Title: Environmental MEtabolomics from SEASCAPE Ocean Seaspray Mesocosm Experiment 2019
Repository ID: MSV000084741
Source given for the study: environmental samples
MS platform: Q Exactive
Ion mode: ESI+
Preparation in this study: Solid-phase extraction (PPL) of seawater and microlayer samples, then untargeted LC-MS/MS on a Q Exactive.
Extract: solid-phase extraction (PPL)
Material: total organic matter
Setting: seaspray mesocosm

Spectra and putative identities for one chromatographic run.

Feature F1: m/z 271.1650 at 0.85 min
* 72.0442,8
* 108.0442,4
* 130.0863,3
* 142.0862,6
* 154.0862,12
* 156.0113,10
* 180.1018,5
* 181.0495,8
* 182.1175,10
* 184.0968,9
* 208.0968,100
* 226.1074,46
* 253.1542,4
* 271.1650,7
C13H23N2O4+; most likely C13H22N2O4 as [M+H]+. No structure assigned.
Assigned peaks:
- 72.0442 C3H6NO+
- 142.0862 C7H12NO2+
- 154.0862 C8H12NO2+
- 180.1018 C10H14NO2+
- 182.1175 C10H16NO2+
- 184.0968 C9H14NO3+
- 208.0968 C11H14NO3+
- 226.1074 C11H16NO4+
- 271.1650 C13H23N2O4+ precursor

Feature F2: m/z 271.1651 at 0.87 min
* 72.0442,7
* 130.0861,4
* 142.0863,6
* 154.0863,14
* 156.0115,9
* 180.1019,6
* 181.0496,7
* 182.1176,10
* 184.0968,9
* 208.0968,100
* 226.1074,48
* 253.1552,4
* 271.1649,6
C13H23N2O4+; most likely C13H22N2O4 as [M+H]+. No structure assigned.
Assigned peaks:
- 72.0442 C3H6NO+
- 130.0861 C6H12NO2+
- 142.0863 C7H12NO2+
- 154.0863 C8H12NO2+
- 180.1019 C10H14NO2+
- 182.1176 C10H16NO2+
- 184.0968 C9H14NO3+
- 208.0968 C11H14NO3+
- 226.1074 C11H16NO4+
- 253.1552 C13H21N2O3+
- 271.1649 C13H23N2O4+ precursor

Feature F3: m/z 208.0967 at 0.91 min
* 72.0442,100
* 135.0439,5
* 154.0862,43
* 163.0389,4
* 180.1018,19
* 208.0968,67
The ion is C11H14NO3+.
Assigned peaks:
- 72.0442 C3H6NO+
- 135.0439 C8H7O2+
- 154.0862 C8H12NO2+
- 163.0389 C9H7O3+
- 180.1018 C10H14NO2+
- 208.0968 C11H14NO3+ precursor

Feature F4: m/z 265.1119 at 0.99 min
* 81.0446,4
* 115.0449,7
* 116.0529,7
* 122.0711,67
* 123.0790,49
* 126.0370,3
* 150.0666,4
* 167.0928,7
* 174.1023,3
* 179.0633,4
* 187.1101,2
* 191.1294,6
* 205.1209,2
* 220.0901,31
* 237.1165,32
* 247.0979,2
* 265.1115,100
The ion is C12H17N4OS+.
Assigned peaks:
- 81.0446 C4H5N2+
- 116.0529 C5H10NS+
- 122.0711 C6H8N3+
- 123.0790 C6H9N3+•
- 126.0370 C6H8NS+
- 150.0666 C7H8N3O+
- 167.0928 C7H11N4O+
- 174.1023 C10H12N3+
- 179.0633 C9H11N2S+
- 191.1294 C10H15N4+
- 220.0901 C11H14N3S+
- 237.1165 C11H17N4S+
- 265.1115 C12H17N4OS+ precursor

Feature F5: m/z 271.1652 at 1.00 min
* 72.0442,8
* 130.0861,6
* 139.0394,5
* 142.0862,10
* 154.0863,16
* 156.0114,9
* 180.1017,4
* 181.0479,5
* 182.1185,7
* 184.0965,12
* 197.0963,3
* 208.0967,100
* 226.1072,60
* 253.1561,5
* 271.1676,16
C13H23N2O4+; most likely C13H22N2O4 as [M+H]+. No structure assigned.
Assigned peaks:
- 72.0442 C3H6NO+
- 130.0861 C6H12NO2+
- 139.0394 C7H7O3+
- 142.0862 C7H12NO2+
- 154.0863 C8H12NO2+
- 180.1017 C10H14NO2+
- 184.0965 C9H14NO3+
- 208.0967 C11H14NO3+
- 226.1072 C11H16NO4+
- 271.1676 C13H23N2O4+ precursor

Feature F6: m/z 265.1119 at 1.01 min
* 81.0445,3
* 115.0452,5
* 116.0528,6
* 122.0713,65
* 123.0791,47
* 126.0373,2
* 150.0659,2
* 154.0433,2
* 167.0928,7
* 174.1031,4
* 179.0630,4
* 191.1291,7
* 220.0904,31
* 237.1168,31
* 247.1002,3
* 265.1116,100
The ion is C12H17N4OS+.
Assigned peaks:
- 81.0445 C4H5N2+
- 116.0528 C5H10NS+
- 122.0713 C6H8N3+
- 123.0791 C6H9N3+•
- 167.0928 C7H11N4O+
- 174.1031 C10H12N3+
- 179.0630 C9H11N2S+
- 191.1291 C10H15N4+
- 220.0904 C11H14N3S+
- 237.1168 C11H17N4S+
- 247.1002 C12H15N4S+
- 265.1116 C12H17N4OS+ precursor

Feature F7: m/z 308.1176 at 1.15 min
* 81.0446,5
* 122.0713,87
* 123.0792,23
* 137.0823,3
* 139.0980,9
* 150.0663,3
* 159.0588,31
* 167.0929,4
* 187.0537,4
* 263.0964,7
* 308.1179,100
The ion is C13H18N5O2S+.
Assigned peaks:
- 81.0446 C4H5N2+
- 122.0713 C6H8N3+
- 123.0792 C6H9N3+•
- 139.0980 C6H11N4+
- 159.0588 C6H11N2OS+
- 167.0929 C7H11N4O+
- 187.0537 C7H11N2O2S+
- 263.0964 C12H15N4OS+
- 308.1179 C13H18N5O2S+ precursor

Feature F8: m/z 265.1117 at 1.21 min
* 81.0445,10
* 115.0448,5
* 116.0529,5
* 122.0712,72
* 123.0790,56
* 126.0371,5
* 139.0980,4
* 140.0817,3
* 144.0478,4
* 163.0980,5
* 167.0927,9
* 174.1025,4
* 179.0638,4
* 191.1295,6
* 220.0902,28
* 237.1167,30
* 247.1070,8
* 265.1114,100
The ion is C12H17N4OS+.
Assigned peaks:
- 81.0445 C4H5N2+
- 116.0529 C5H10NS+
- 122.0712 C6H8N3+
- 123.0790 C6H9N3+•
- 126.0371 C6H8NS+
- 139.0980 C6H11N4+
- 144.0478 C6H10NOS+
- 163.0980 C8H11N4+
- 167.0927 C7H11N4O+
- 174.1025 C10H12N3+
- 179.0638 C9H11N2S+
- 191.1295 C10H15N4+
- 220.0902 C11H14N3S+
- 237.1167 C11H17N4S+
- 265.1114 C12H17N4OS+ precursor

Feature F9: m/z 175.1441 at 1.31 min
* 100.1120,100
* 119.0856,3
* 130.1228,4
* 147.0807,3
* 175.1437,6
C8H19N2O2+; most likely C8H18N2O2 as [M+H]+. No structure assigned. Likely class: Carboxylic acids and derivatives.
Candidates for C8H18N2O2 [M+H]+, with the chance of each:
- 0.09 3-amino-2-hydroxyoctanamide, CCCCCC(N)C(O)C(N)=O
- 0.05 6-aminohexyl 2-aminoacetate, NCCCCCCOC(=O)CN
- 0.86 not listed
Assigned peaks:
- 100.1120 C6H14N+
- 175.1437 C8H19N2O2+ precursor

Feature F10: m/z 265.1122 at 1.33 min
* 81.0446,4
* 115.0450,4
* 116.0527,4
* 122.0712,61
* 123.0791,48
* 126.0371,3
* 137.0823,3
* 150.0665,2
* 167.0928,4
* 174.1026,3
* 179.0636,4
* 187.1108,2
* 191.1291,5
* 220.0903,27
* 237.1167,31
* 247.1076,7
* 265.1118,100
The ion is C12H17N4OS+.
Assigned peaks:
- 81.0446 C4H5N2+
- 116.0527 C5H10NS+
- 122.0712 C6H8N3+
- 123.0791 C6H9N3+•
- 126.0371 C6H8NS+
- 137.0823 C6H9N4+
- 167.0928 C7H11N4O+
- 174.1026 C10H12N3+
- 179.0636 C9H11N2S+
- 191.1291 C10H15N4+
- 220.0903 C11H14N3S+
- 237.1167 C11H17N4S+
- 265.1118 C12H17N4OS+ precursor

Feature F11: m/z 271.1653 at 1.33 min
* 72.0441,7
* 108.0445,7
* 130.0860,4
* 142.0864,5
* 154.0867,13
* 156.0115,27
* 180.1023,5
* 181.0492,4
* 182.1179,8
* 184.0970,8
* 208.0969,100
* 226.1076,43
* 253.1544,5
C13H23N2O4+; most likely C13H22N2O4 as [M+H]+. No structure assigned.
Assigned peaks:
- 72.0441 C3H6NO+
- 108.0445 C6H6NO+
- 142.0864 C7H12NO2+
- 154.0867 C8H12NO2+
- 180.1023 C10H14NO2+
- 182.1179 C10H16NO2+
- 184.0970 C9H14NO3+
- 208.0969 C11H14NO3+
- 226.1076 C11H16NO4+
- 253.1544 C13H21N2O3+

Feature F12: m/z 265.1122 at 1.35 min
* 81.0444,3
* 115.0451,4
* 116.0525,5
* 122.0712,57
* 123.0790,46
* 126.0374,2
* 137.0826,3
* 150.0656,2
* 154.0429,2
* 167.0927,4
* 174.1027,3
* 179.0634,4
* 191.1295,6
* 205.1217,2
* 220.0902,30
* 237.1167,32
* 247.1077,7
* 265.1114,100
The ion is C12H17N4OS+.
Assigned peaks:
- 81.0444 C4H5N2+
- 116.0525 C5H10NS+
- 122.0712 C6H8N3+
- 123.0790 C6H9N3+•
- 137.0826 C6H9N4+
- 167.0927 C7H11N4O+
- 174.1027 C10H12N3+
- 179.0634 C9H11N2S+
- 191.1295 C10H15N4+
- 220.0902 C11H14N3S+
- 237.1167 C11H17N4S+
- 265.1114 C12H17N4OS+ precursor

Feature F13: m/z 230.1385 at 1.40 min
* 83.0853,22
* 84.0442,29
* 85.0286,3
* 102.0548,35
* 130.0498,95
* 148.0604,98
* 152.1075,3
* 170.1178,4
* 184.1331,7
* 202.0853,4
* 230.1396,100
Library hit: O=C(O)CCC(NC1CCCCC1)C(=O)O; C11H19NO4; [M+H]+.
Assigned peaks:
- 83.0853 C6H11+
- 84.0442 C4H6NO+
- 102.0548 C4H8NO2+
- 130.0498 C5H8NO3+
- 148.0604 C5H10NO4+
- 184.1331 C10H18NO2+
- 230.1396 C11H20NO4+ precursor

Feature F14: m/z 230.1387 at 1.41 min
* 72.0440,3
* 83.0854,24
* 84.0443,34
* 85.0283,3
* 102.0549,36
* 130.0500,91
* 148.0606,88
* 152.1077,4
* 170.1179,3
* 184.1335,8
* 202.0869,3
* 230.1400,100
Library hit: O=C(O)CCC(NC1CCCCC1)C(=O)O; C11H19NO4; [M+H]+.
Assigned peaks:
- 83.0854 C6H11+
- 84.0443 C4H6NO+
- 102.0549 C4H8NO2+
- 130.0500 C5H8NO3+
- 148.0606 C5H10NO4+
- 184.1335 C10H18NO2+
- 230.1400 C11H20NO4+ precursor

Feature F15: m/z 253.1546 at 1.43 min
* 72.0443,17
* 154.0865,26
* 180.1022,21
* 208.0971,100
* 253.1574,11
C13H21N2O3+; most likely C13H20N2O3 as [M+H]+. No structure assigned.
Candidates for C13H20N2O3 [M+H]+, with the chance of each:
- 0.06 COc1ccc(OC(=O)N(C)C)c(CN(C)C)c1
- 0.04 COc1ccc(CN(C)C)c(OC(=O)N(C)C)c1
- 0.90 not listed
Assigned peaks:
- 72.0443 C3H6NO+
- 154.0865 C8H12NO2+
- 180.1022 C10H14NO2+
- 208.0971 C11H14NO3+
- 253.1574 C13H21N2O3+ precursor

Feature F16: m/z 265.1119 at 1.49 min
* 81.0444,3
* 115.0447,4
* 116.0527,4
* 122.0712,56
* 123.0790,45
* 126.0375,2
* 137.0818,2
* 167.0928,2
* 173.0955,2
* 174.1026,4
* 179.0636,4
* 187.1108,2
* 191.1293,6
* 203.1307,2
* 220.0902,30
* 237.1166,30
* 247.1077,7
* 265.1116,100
The ion is C12H17N4OS+.
Assigned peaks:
- 81.0444 C4H5N2+
- 116.0527 C5H10NS+
- 122.0712 C6H8N3+
- 123.0790 C6H9N3+•
- 137.0818 C6H9N4+
- 167.0928 C7H11N4O+
- 174.1026 C10H12N3+
- 179.0636 C9H11N2S+
- 191.1293 C10H15N4+
- 220.0902 C11H14N3S+
- 237.1166 C11H17N4S+
- 265.1116 C12H17N4OS+ precursor

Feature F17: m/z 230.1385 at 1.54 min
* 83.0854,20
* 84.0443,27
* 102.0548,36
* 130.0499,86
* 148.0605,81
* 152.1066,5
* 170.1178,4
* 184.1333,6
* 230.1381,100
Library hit: O=C(O)CCC(NC1CCCCC1)C(=O)O; C11H19NO4; [M+H]+.
Assigned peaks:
- 83.0854 C6H11+
- 84.0443 C4H6NO+
- 102.0548 C4H8NO2+
- 130.0499 C5H8NO3+
- 148.0605 C5H10NO4+
- 184.1333 C10H18NO2+
- 230.1381 C11H20NO4+ precursor

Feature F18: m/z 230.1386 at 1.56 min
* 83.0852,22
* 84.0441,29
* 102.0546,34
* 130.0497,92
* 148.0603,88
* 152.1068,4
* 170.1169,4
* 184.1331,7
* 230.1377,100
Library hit: O=C(O)CCC(NC1CCCCC1)C(=O)O; C11H19NO4; [M+H]+.
Assigned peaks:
- 83.0852 C6H11+
- 84.0441 C4H6NO+
- 102.0546 C4H8NO2+
- 130.0497 C5H8NO3+
- 148.0603 C5H10NO4+
- 184.1331 C10H18NO2+
- 230.1377 C11H20NO4+ precursor

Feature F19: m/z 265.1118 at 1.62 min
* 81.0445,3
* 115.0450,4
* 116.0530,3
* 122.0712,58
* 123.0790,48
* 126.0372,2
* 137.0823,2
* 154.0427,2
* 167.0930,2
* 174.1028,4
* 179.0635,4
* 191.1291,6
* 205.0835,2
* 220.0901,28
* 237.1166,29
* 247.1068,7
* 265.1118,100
The ion is C12H17N4OS+.
Assigned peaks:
- 81.0445 C4H5N2+
- 116.0530 C5H10NS+
- 122.0712 C6H8N3+
- 123.0790 C6H9N3+•
- 174.1028 C10H12N3+
- 179.0635 C9H11N2S+
- 191.1291 C10H15N4+
- 220.0901 C11H14N3S+
- 237.1166 C11H17N4S+
- 265.1118 C12H17N4OS+ precursor

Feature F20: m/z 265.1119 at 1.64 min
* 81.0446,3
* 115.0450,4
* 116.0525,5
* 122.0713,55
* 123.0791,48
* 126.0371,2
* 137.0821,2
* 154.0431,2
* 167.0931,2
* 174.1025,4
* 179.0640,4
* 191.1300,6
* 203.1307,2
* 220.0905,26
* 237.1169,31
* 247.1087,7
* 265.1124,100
The ion is C12H17N4OS+.
Assigned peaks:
- 81.0446 C4H5N2+
- 116.0525 C5H10NS+
- 122.0713 C6H8N3+
- 123.0791 C6H9N3+•
- 126.0371 C6H8NS+
- 167.0931 C7H11N4O+
- 174.1025 C10H12N3+
- 179.0640 C9H11N2S+
- 220.0905 C11H14N3S+
- 237.1169 C11H17N4S+
- 265.1124 C12H17N4OS+ precursor

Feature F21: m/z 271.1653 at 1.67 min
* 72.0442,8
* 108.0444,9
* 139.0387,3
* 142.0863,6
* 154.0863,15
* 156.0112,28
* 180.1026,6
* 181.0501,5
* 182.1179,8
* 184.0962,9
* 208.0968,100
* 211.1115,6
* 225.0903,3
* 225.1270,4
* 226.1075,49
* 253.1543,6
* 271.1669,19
The ion is C13H23N2O4+. Another ion of the same compound would help confirm this.
Assigned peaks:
- 72.0442 C3H6NO+
- 108.0444 C6H6NO+
- 142.0863 C7H12NO2+
- 154.0863 C8H12NO2+
- 180.1026 C10H14NO2+
- 182.1179 C10H16NO2+
- 184.0962 C9H14NO3+
- 208.0968 C11H14NO3+
- 226.1075 C11H16NO4+
- 253.1543 C13H21N2O3+
- 271.1669 C13H23N2O4+ precursor

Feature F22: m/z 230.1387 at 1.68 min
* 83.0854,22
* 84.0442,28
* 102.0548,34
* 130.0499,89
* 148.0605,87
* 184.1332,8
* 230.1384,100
Level 2: C11H19NO4 | [M+H]+ | O=C(O)CCC(NC1CCCCC1)C(=O)O.
Assigned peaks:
- 83.0854 C6H11+
- 84.0442 C4H6NO+
- 102.0548 C4H8NO2+
- 130.0499 C5H8NO3+
- 148.0605 C5H10NO4+
- 184.1332 C10H18NO2+
- 230.1384 C11H20NO4+ precursor

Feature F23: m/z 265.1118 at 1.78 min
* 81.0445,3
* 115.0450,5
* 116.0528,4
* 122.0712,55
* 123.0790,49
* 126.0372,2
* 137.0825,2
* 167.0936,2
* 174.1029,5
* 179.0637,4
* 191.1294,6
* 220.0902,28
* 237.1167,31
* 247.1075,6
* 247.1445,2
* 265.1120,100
The ion is C12H17N4OS+.
Assigned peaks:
- 81.0445 C4H5N2+
- 116.0528 C5H10NS+
- 122.0712 C6H8N3+
- 123.0790 C6H9N3+•
- 137.0825 C6H9N4+
- 174.1029 C10H12N3+
- 179.0637 C9H11N2S+
- 191.1294 C10H15N4+
- 220.0902 C11H14N3S+
- 237.1167 C11H17N4S+
- 265.1120 C12H17N4OS+ precursor

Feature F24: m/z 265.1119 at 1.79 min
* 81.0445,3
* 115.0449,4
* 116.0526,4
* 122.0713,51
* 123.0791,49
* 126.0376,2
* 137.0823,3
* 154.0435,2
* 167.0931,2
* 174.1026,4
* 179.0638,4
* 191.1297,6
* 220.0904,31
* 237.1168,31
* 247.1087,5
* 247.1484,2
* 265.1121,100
The ion is C12H17N4OS+.
Assigned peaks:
- 81.0445 C4H5N2+
- 116.0526 C5H10NS+
- 122.0713 C6H8N3+
- 123.0791 C6H9N3+•
- 126.0376 C6H8NS+
- 137.0823 C6H9N4+
- 174.1026 C10H12N3+
- 179.0638 C9H11N2S+
- 191.1297 C10H15N4+
- 220.0904 C11H14N3S+
- 237.1168 C11H17N4S+
- 265.1121 C12H17N4OS+ precursor

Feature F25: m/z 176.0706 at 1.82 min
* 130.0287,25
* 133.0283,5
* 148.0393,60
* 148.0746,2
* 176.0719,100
The ion is C10H10NO2+.
Assigned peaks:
- 133.0283 C8H5O2+
- 148.0393 C8H6NO2+
- 176.0719 C10H10NO2+ precursor

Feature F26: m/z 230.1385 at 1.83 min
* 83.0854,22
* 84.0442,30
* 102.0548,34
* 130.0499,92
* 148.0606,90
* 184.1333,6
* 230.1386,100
Level 2: C11H19NO4 | [M+H]+ | C(=O)(O)CCC(NC1CCCCC1)C(=O)O.
Assigned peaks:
- 83.0854 C6H11+
- 84.0442 C4H6NO+
- 102.0548 C4H8NO2+
- 130.0499 C5H8NO3+
- 148.0606 C5H10NO4+
- 184.1333 C10H18NO2+
- 230.1386 C11H20NO4+ precursor

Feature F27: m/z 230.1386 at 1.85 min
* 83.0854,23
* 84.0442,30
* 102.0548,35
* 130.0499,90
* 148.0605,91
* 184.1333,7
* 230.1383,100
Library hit: O=C(O)CCC(NC1CCCCC1)C(=O)O; C11H19NO4; [M+H]+.
Assigned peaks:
- 83.0854 C6H11+
- 84.0442 C4H6NO+
- 102.0548 C4H8NO2+
- 130.0499 C5H8NO3+
- 148.0605 C5H10NO4+
- 184.1333 C10H18NO2+
- 230.1383 C11H20NO4+ precursor

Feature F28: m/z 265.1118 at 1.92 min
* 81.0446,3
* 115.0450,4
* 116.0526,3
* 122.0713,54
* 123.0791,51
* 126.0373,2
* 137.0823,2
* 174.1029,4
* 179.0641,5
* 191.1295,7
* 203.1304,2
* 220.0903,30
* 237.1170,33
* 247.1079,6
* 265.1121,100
The ion is C12H17N4OS+.
Assigned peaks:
- 81.0446 C4H5N2+
- 116.0526 C5H10NS+
- 122.0713 C6H8N3+
- 123.0791 C6H9N3+•
- 126.0373 C6H8NS+
- 174.1029 C10H12N3+
- 179.0641 C9H11N2S+
- 191.1295 C10H15N4+
- 220.0903 C11H14N3S+
- 237.1170 C11H17N4S+
- 265.1121 C12H17N4OS+ precursor

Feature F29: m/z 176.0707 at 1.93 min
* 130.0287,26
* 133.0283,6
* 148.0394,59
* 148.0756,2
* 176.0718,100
The ion is C10H10NO2+.
Assigned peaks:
- 133.0283 C8H5O2+
- 148.0394 C8H6NO2+
- 176.0718 C10H10NO2+ precursor
